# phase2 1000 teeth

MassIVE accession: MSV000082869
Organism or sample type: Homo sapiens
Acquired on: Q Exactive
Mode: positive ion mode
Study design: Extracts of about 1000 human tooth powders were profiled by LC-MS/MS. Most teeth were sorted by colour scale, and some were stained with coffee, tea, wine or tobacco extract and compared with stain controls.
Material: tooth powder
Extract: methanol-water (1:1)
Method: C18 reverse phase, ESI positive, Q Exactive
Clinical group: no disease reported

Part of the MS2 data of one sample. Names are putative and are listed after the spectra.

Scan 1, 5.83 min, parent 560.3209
> 113.0597 → 1.000 C6H9O2+
> 135.0804 → 0.078 C9H11O+
> 161.0962 → 0.153 C11H13O+
> 187.1117 → 0.029
> 205.1224 → 0.202 C13H17O2+
> 223.1330 → 0.045 C13H19O3+
> 249.1484 → 0.027
> 264.1957 → 0.029
> 291.1588 → 0.054 C17H23O4+
Scan 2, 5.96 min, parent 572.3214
> 86.0964 → 0.034
> 89.0598 → 0.119
> 90.0632 → 0.029
> 113.0597 → 1.000 C6H9O2+
> 127.0753 → 0.025
> 133.0859 → 0.061
> 135.0805 → 0.068 C9H11O+
> 161.0964 → 0.055 C11H13O+
> 181.0975 → 0.029
> 182.1006 → 0.027
> 247.1329 → 0.023
> 291.1588 → 0.622 C17H23O4+
> 373.2333 → 0.021
> 387.2177 → 0.021
> 443.2805 → 0.033
> 531.2617 → 0.054
> 572.3276 → 0.056 C32H46NO8+ precursor
Scan 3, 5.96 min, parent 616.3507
> 83.0493 → 0.177 C5H7O+
> 113.0597 → 1.000 C6H9O2+
> 127.0754 → 0.622 C7H11O2+
> 135.0805 → 0.075 C9H11O+
> 161.0962 → 0.059 C11H13O+
> 205.1221 → 0.021 C13H17O2+
> 291.1588 → 0.194 C17H23O4+
> 305.1743 → 0.128 C18H25O4+
> 335.1852 → 0.076 C19H27O5+
> 349.2011 → 0.042 C20H29O5+
Scan 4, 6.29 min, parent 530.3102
> 93.0698 → 0.021
> 101.0597 → 0.186 C5H9O2+
> 113.0597 → 0.862 C6H9O2+
> 121.1011 → 0.103 C9H13+
> 129.0909 → 1.000 C7H13O2+
> 135.0803 → 0.024
> 138.0549 → 0.061 C7H8NO2+
> 143.0703 → 0.049 C7H11O3+
> 150.0550 → 0.245 C8H8NO2+
> 152.0706 → 0.121 C8H10NO2+
> 165.0910 → 0.072 C10H13O2+
> 220.0971 → 0.030
> 221.1539 → 0.034
> 238.1070 → 0.024
> 247.1327 → 0.056 C15H19O3+
> 262.1800 → 0.192 C16H24NO2+
> 263.1640 → 0.037
> 267.1589 → 0.067 C15H23O4+
> 291.1586 → 0.036
> 300.1588 → 0.022
> 307.1900 → 0.046 C18H27O4+
> 318.1700 → 0.023
> 362.2327 → 0.276 C21H32NO4+
Scan 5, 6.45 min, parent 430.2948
> 121.1011 → 0.027
> 138.0549 → 0.084 C7H8NO2+
> 150.0550 → 0.202 C8H8NO2+
> 250.1801 → 0.054 C15H24NO2+
> 262.1800 → 1.000 C16H24NO2+
> 300.1588 → 0.032
> 384.2898 → 0.030
> 430.2952 → 0.365 C26H40NO4+ precursor
Scan 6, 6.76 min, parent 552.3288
> 164.0706 → 0.130 C9H10NO2+
> 191.1039 → 0.053 C10H16NaO2+
> 276.1954 → 0.757 C17H26NO2+
> 289.1406 → 1.000 C15H22NaO4+
> 384.2143 → 0.039
> 552.3290 → 0.390 C31H47NNaO6+ precursor
Scan 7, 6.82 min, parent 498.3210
> 93.0700 → 0.022
> 109.1013 → 0.021
> 121.1011 → 0.121 C9H13+
> 123.1168 → 0.046 C9H15+
> 151.1118 → 0.036
> 164.0342 → 0.050 C8H6NO3+
> 174.0914 → 0.116 C11H12NO+
> 218.0814 → 0.163 C12H12NO3+
> 220.0969 → 0.033
> 330.2061 → 1.000 C20H28NO3+
> 332.2214 → 0.043 C20H30NO3+
> 396.2533 → 0.099 C25H34NO3+
> 452.3164 → 0.098 C29H42NO3+
> 480.3097 → 0.048 C30H42NO4+
> 498.3199 → 0.165 C30H44NO5+ precursor
Scan 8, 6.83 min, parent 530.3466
> 81.0700 → 0.053 C6H9+
> 95.0854 → 0.017
> 99.0440 → 0.062 C5H7O2+
> 107.0854 → 0.020
> 108.0806 → 0.020
> 109.0648 → 0.018
> 109.1012 → 0.026
> 123.0805 → 0.036 C8H11O+
> 123.1168 → 0.432 C9H15+
> 134.0600 → 0.031 C8H8NO+
> 143.0704 → 0.033 C7H11O3+
> 151.1118 → 0.215 C10H15O+
> 152.0706 → 0.188 C8H10NO2+
> 164.0706 → 0.419 C9H10NO2+
> 169.1224 → 0.017
> 204.1018 → 0.032 C12H14NO2+
> 209.1534 → 0.015
> 221.1536 → 0.037 C14H21O2+
> 222.1124 → 0.014
> 264.1953 → 0.020
> 267.1590 → 0.041 C15H23O4+
> 276.1955 → 0.710 C17H26NO2+
> 316.2261 → 0.015
> 334.2372 → 0.030 C20H32NO3+
> 400.2118 → 0.100 C23H30NO5+
> 418.2223 → 0.166 C23H32NO6+
> 530.3474 → 1.000 C31H48NO6+ precursor
Scan 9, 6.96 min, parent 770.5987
> 81.0701 → 0.078 C6H9+
> 83.0857 → 0.197 C6H11+
> 85.1012 → 0.024
> 87.0442 → 0.123 C4H7O2+
> 89.0598 → 1.000 C4H9O2+
> 95.0856 → 0.109 C7H11+
> 97.1012 → 0.205 C7H13+
> 109.1012 → 0.054 C8H13+
> 111.1170 → 0.139 C8H15+
> 117.0909 → 0.101 C6H13O2+
> 123.1169 → 0.021
> 125.1324 → 0.049 C9H17+
> 131.0708 → 0.035
> 133.0860 → 0.619 C6H13O3+
> 177.1123 → 0.197 C8H17O4+
> 184.0731 → 0.027
> 221.1378 → 0.021
> 770.5969 → 0.024 C40H84NO12+ precursor
Scan 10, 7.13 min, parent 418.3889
> 81.0700 → 0.203 C6H9+
> 83.0857 → 0.255 C6H11+
> 85.1009 → 0.041 C6H13+
> 89.0598 → 1.000
> 95.0855 → 0.211 C7H11+
> 97.1014 → 0.294 C7H13+
> 109.1011 → 0.086 C8H13+
> 111.1168 → 0.169 C8H15+
> 121.1012 → 0.044 C9H13+
> 123.1169 → 0.050 C9H15+
> 133.0857 → 0.395
> 135.1166 → 0.044 C10H15+
> 138.1356 → 0.047
> 151.0967 → 0.897 C6H15O4+
> 345.3117 → 0.043
> 377.2848 → 0.282
> 385.1653 → 0.044
> 400.3636 → 0.047
> 410.6802 → 0.041
> 410.7380 → 0.044

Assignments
1 (560.3209): Likely formula C31H42O8 ([M+NH4]+, ion C31H46NO8+). Class: Benzene and substituted derivatives.
2 (572.3214): Likely formula C32H42O8 ([M+NH4]+, ion C32H46NO8+). Class: Benzene and substituted derivatives.
3 (616.3507): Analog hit: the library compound | C=C(C)C(=O)OCCOCCOCCOc1ccc(C(C)(C)c2ccc(OCCOCCOCCOC(=O)C(=C)C)cc2)cc1 | [M+NH4]+ | delta -30.0106 | -CH2O. So [M+NH4]+ of C34H46O9. The formula is firmer than the structure.
4 (530.3102): The ion is C30H44NO7+.
5 (430.2948): The ion is C26H40NO4+.
6 (552.3288): The ion is C31H47NNaO6+. This ion alone may not settle the call.
7 (498.3210): The ion is C30H44NO5+.
8 (530.3466): The ion is C31H48NO6+.
9 (770.5987): Likely formula C40H80O12 ([M+NH4]+, ion C40H84NO12+). Class: Organooxygen compounds.
Chance of each structure for C40H80O12 [M+NH4]+: CCCCCCCCC=CCCCCCCCCOCCOCCOCCOCCOCCOCCOCCOCCOCCOCCOCCO (in silico) (0.20); not listed (0.80)
10 (418.3889): Likely formula C24H48O4 ([M+NH4]+, ion C24H52NO4+). Class: Organooxygen compounds.
Chance of each structure for C24H48O4 [M+NH4]+: 2-[2-[2-[(Z)-octadec-9-enoxy]ethoxy]ethoxy]ethanol, CCCCCCCCC=CCCCCCCCCOCCOCCOCCO (0.44); not listed (0.56)
